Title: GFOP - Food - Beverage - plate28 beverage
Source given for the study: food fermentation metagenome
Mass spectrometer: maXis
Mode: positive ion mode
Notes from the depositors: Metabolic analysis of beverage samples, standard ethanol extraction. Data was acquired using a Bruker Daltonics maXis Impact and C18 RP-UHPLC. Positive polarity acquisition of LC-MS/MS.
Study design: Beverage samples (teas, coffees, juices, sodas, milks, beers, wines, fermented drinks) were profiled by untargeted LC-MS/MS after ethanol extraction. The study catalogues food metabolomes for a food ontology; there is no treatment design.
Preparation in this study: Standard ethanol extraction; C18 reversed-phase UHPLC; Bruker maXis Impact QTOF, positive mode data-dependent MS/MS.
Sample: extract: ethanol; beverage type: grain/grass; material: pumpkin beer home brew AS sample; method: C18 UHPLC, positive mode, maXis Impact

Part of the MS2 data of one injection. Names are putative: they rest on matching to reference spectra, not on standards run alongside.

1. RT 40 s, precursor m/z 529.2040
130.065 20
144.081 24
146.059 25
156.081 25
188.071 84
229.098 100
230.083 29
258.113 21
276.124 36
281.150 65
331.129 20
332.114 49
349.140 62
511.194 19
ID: Fragments: 349.140 C17H21N2O6+, 281.150 C14H21N2O4+, 229.098 C13H13N2O2+, 188.071 C11H10NO2+. Likely formula C23H32N2O12 ([M+H]+, ion C23H33N2O12+). (p = 0.97)

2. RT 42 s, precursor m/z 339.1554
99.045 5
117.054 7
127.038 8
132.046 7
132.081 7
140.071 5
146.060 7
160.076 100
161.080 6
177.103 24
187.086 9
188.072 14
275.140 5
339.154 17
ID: Fragment formulas: 188.072 C11H10NO2+, 177.103 C10H13N2O+, 160.076 C10H10NO+. Likely formula C16H22N2O6 ([M+H]+, ion C16H23N2O6+). Likely class: Indoles and derivatives. (p = 0.92).
Candidates for C16H22N2O6 [M+H]+, with the chance of each: 12% Desoxyfructo-serotonin, O=C(CNCCc1c[nH]c2ccc(O)cc12)C(O)C(O)C(O)CO | 5% O=C(NCCc1c[nH]c2ccc(O)cc12)C(O)CC(O)C(O)CO (in silico) | 3% Oc1ccc2[nH]cc(CCNCC3(O)OCC(O)C(O)C3O)c2c1 | 80% other

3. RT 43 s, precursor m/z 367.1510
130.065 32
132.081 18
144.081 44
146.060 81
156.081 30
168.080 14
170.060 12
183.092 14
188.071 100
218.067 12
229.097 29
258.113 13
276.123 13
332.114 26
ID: Main product ions: 188.071 C11H10NO2+, 146.060 C9H8NO+, 144.081 C10H10N+. Level 2: 1-beta-D-Glucopyranosyl-L-tryptophan | C17H22N2O7 | [M+H]+ | NC(Cc1cn(C2OC(CO)C(O)C(O)C2O)c2ccccc12)C(=O)O

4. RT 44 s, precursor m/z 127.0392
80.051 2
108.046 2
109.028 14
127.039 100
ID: The ion is C6H7O3+. (p = 1.00)

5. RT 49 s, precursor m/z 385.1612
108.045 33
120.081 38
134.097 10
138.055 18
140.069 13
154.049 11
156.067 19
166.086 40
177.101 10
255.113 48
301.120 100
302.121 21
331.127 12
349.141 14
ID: Assigned ions: 301.120 C16H17N2O4+, 255.113 C15H15N2O2+, 166.086 C9H12NO2+. Likely formula C17H24N2O8 ([M+H]+, ion C17H25N2O8+). (p = 0.96).
Candidates for C17H24N2O8 [M+H]+, with the chance of each: 12% O=C(CNCC(=O)C(O)C(O)C(O)CO)NC(Cc1ccccc1)C(=O)O (in silico) | 5% O=C(CNC1C(O)OC(CO)C(O)C1O)NC(Cc1ccccc1)C(=O)O (in silico) | 83% other

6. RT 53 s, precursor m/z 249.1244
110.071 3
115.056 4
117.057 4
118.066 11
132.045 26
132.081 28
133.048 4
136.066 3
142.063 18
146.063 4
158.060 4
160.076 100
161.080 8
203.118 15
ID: Main product ions: 160.076 C10H10NO+, 132.081 C9H10N+. Likely formula C13H16N2O3 ([M+H]+, ion C13H17N2O3+). (p = 0.86).
Candidates for C13H16N2O3 [M+H]+, with the chance of each: 13% CC(NCCc1c[nH]c2ccc(O)cc12)C(=O)O | 7% CC(O)C(=O)NCCc1c[nH]c2ccc(O)cc12 (in silico) | 80% other

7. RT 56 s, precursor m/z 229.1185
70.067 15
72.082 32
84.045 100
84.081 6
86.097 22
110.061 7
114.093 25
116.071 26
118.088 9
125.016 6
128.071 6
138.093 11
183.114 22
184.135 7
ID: Peaks explained: 84.045 C4H6NO+, 72.082 C4H10N+. Likely formula C10H16N2O4 ([M+H]+, ion C10H17N2O4+). Likely class: Carboxylic acids and derivatives. (p = 0.90).
Candidates for C10H16N2O4 [M+H]+, with the chance of each: 14% Pyroglutamylvaline, CC(C)C(NC(=O)C1CCC(=O)N1)C(=O)O | 86% other

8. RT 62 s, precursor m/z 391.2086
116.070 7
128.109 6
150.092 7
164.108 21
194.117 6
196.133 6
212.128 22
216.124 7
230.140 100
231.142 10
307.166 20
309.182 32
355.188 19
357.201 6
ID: Assigned ions: 309.182 C16H25N2O4+, 230.140 C11H20NO4+. Likely formula C17H30N2O8 ([M+H]+, ion C17H31N2O8+). (p = 0.91).
Candidates for C17H30N2O8 [M+H]+, with the chance of each: 17% CC(C)CC(NCC(=O)C(O)C(O)C(O)CO)C(=O)N1CCCC1C(=O)O (in silico) | 3% CCC(C)C(NCC(=O)C(O)C(O)C(O)CO)C(=O)N1CCCC1C(=O)O (in silico) | 80% other
